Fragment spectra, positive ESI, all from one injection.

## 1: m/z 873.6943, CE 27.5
[67.0551,10.4] "C5H7+",[71.0863,10.1] "C5H11+",[81.0706,21.6] "C6H9+",[83.0862,11.6] "C6H11+",[95.0862,20.0] "C7H11+",[97.1018,11.2] "C7H13+",[109.1017,11.2] "C8H13+",[121.1016,9.3] "C9H13+",[351.2300,11.6] "C22H32NaO2+",[523.4734,16.1],[545.4554,10.9] "C33H62NaO4+",[617.4548,22.1] "C39H62NaO4+",[645.4874,11.1] "C41H66NaO4+",[873.6945,100.0] "C55H94NaO6+ (precursor)"
Interpretation: Best ion formula, uncertain: C55H94NaO6+. RT = 1127 s

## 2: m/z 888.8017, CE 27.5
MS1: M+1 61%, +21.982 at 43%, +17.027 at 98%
[67.0550,30.7] "C5H7+",[69.0707,31.5] "C5H9+",[81.0706,43.8] "C6H9+",[83.0862,39.1] "C6H11+",[88.1127,23.4],[95.0862,49.6] "C7H11+",[97.0070,97.2],[97.1017,41.2] "C7H13+",[109.1016,37.7] "C8H13+",[121.1016,29.0] "C9H13+",[123.1172,33.5] "C9H15+",[135.1171,28.5] "C10H15+",[218.9202,28.1],[549.4894,100.0] "C35H65O4+"
Interpretation: Ion formula C56H106NO6+; adduct and structure open. RT = 1182 s

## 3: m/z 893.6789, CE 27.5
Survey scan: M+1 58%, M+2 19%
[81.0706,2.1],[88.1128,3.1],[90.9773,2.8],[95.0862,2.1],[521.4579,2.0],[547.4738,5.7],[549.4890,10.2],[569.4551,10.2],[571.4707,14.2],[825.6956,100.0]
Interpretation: Unassigned. RT = 1153 s

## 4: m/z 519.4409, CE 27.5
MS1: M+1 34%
[67.0551,67.5] "C5H7+",[69.0707,82.8] "C5H9+",[81.0706,91.3] "C6H9+",[83.0863,91.1] "C6H11+",[93.0705,27.8] "C7H9+",[95.0862,100.0] "C7H11+",[97.1018,64.7] "C7H13+",[109.1017,80.6] "C8H13+",[111.1173,32.6] "C8H15+",[121.1016,95.1] "C9H13+",[123.1173,36.2] "C9H15+",[135.1172,74.6] "C10H15+",[149.1328,27.9] "C11H17+",[519.4421,89.5] "C33H59O4+ (precursor)"
Interpretation: Ion formula C33H59O4+; adduct and structure open. Likely class: Glycerolipids. RT = 1096 s

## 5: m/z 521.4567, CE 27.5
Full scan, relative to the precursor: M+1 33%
[57.0708,79.1] "C4H9+",[67.0551,44.8] "C5H7+",[69.0707,60.3] "C5H9+",[71.0863,69.5] "C5H11+",[81.0706,75.0] "C6H9+",[83.0863,66.9] "C6H11+",[85.1019,50.7] "C6H13+",[95.0862,100.0] "C7H11+",[97.1018,51.6] "C7H13+",[109.1017,74.6] "C8H13+",[121.1016,49.5] "C9H13+",[123.1172,30.4] "C9H15+",[135.1172,38.0] "C10H15+",[521.4577,85.5] "C33H61O4+ (precursor)"
Interpretation: Ion formula C33H61O4+; adduct and structure open. Likely class: Glycerolipids. RT = 1098 s

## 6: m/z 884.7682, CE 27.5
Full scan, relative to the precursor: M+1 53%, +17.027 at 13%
[67.0551,40.4] "C5H7+",[69.0707,35.4] "C5H9+",[81.0706,76.3] "C6H9+",[83.0863,44.5] "C6H11+",[95.0862,83.4] "C7H11+",[97.1018,38.1] "C7H13+",[107.0861,26.2] "C8H11+",[109.1017,40.1] "C8H13+",[121.1016,68.4] "C9H13+",[123.1172,30.7] "C9H15+",[135.1172,50.3] "C10H15+",[237.2220,28.7] "C16H29O+",[547.4731,78.2] "C35H63O4+",[613.5203,100.0] "C40H69O4+"
Interpretation: [M+NH4]+ of TG 53:5, C56H98O6 (rule-based lipid annotation). RT = 1143 s

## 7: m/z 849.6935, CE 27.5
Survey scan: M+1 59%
[81.0706,5.3] "C6H9+",[83.0862,3.2] "C6H11+",[95.0861,5.6] "C7H11+",[109.1017,3.1] "C8H13+",[121.1016,3.3] "C9H13+",[135.1171,3.0] "C10H15+",[547.4731,3.8],[549.4889,8.3],[569.4549,4.7] "C35H62NaO4+",[571.4719,15.1],[573.4889,8.5],[593.4551,12.6] "C37H62NaO4+",[595.4708,14.8] "C37H64NaO4+",[849.6956,100.0] "C53H94NaO6+ (precursor)"
Interpretation: Best ion formula, uncertain: C53H94NaO6+. RT = 1122 s

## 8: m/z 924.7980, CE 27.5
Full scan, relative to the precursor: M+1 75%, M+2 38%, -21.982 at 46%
[67.0551,53.3] "C5H7+",[69.0707,43.7] "C5H9+",[81.0706,82.6] "C6H9+",[83.0862,49.6] "C6H11+",[93.0705,28.5] "C7H9+",[95.0861,93.6] "C7H11+",[97.1018,43.5] "C7H13+",[109.1017,54.3] "C8H13+",[121.1016,57.4] "C9H13+",[122.0816,30.2],[135.1171,56.9] "C10H15+",[575.5045,100.0] "C37H67O4+",[625.5199,56.2] "C41H69O4+",[653.5513,48.4] "C43H73O4+"
Interpretation: Ion formula C59H106NO6+; adduct and structure open. RT = 1175 s

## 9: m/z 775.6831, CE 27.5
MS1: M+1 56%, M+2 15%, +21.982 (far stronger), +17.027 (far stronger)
[57.0708,55.7] "C4H9+",[69.0707,55.3] "C5H9+",[71.0863,41.1] "C5H11+",[81.0706,80.6] "C6H9+",[83.0863,69.5] "C6H11+",[95.0861,100.0] "C7H11+",[97.1018,59.4] "C7H13+",[109.1017,78.3] "C8H13+",[121.1016,59.8] "C9H13+",[123.1173,42.0] "C9H15+",[135.1171,43.4] "C10H15+",[519.4425,65.4] "C33H59O4+",[521.4576,62.0] "C33H61O4+",[549.4889,50.3] "C35H65O4+"
Interpretation: Ion C49H91O6+, likely [M+H]+ of C49H90O6; structure open. Likely class: Glycerolipids. RT = 1100 s

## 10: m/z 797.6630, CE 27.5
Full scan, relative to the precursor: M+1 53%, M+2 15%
[81.0706,4.7] "C6H9+",[83.0862,4.7] "C6H11+",[95.0862,5.8] "C7H11+",[97.1018,3.8] "C7H13+",[109.1017,4.9] "C8H13+",[519.4421,11.8],[521.4578,17.7],[541.4241,14.6] "C33H58NaO4+",[543.4396,17.8] "C33H60NaO4+",[547.4734,4.1],[549.4890,9.8],[569.4551,5.8] "C35H62NaO4+",[571.4708,10.1] "C35H64NaO4+",[797.6646,100.0] "C49H90NaO6+ (precursor)"
Interpretation: Ion C49H90NaO6+, likely [M+Na]+ of C49H90O6; structure open. Likely class: Glycerolipids. RT = 1095 s

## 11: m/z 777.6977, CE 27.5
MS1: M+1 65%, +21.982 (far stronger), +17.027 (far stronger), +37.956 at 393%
[57.0708,80.3] "C4H9+",[65.9217,47.9],[67.0551,35.2] "C5H7+",[71.0863,80.6] "C5H11+",[81.0706,66.7] "C6H9+",[83.0863,47.7] "C6H11+",[85.1019,58.7] "C6H13+",[95.0862,100.0] "C7H11+",[97.1017,42.9] "C7H13+",[109.1017,67.3] "C8H13+",[123.1173,42.0] "C9H15+",[521.4576,87.0] "C33H61O4+",[523.4745,51.9] "C33H63O4+",[549.4896,54.1] "C35H65O4+"
Interpretation: Best ion formula, uncertain: C49H93O6+. RT = 1172 s

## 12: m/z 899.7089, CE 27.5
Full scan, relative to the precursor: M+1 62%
[67.0548,3.9] "C5H7+",[81.0706,6.6] "C6H9+",[83.0863,4.7] "C6H11+",[95.0861,6.5] "C7H11+",[99.9678,5.3],[109.1017,3.9] "C8H13+",[351.2299,14.1] "C22H32NaO2+",[549.4890,17.7],[571.4708,17.4] "C35H64NaO4+",[621.4888,8.1],[623.5048,4.5],[643.4709,22.5] "C41H64NaO4+",[645.4863,12.5] "C41H66NaO4+",[899.7111,100.0] "C57H96NaO6+ (precursor)"
Interpretation: Ion C57H96NaO6+, likely [M+Na]+ of C57H96O6; structure open. Likely class: Glycerolipids. RT = 1125 s

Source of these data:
Organism: Homo sapiens
Acquired on: Thermo Q Exactive Orbitrap
Study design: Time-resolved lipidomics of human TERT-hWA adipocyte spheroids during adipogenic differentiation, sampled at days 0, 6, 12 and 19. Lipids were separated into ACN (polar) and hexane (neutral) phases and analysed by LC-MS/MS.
Run details: strain: TERT-hWA; time: day 12; method: hexane phase; reversed phase C18; positive mode; treatment: adipogenic differentiation cocktail; extract: hexane phase; material: Adipocyte spheroids
Study: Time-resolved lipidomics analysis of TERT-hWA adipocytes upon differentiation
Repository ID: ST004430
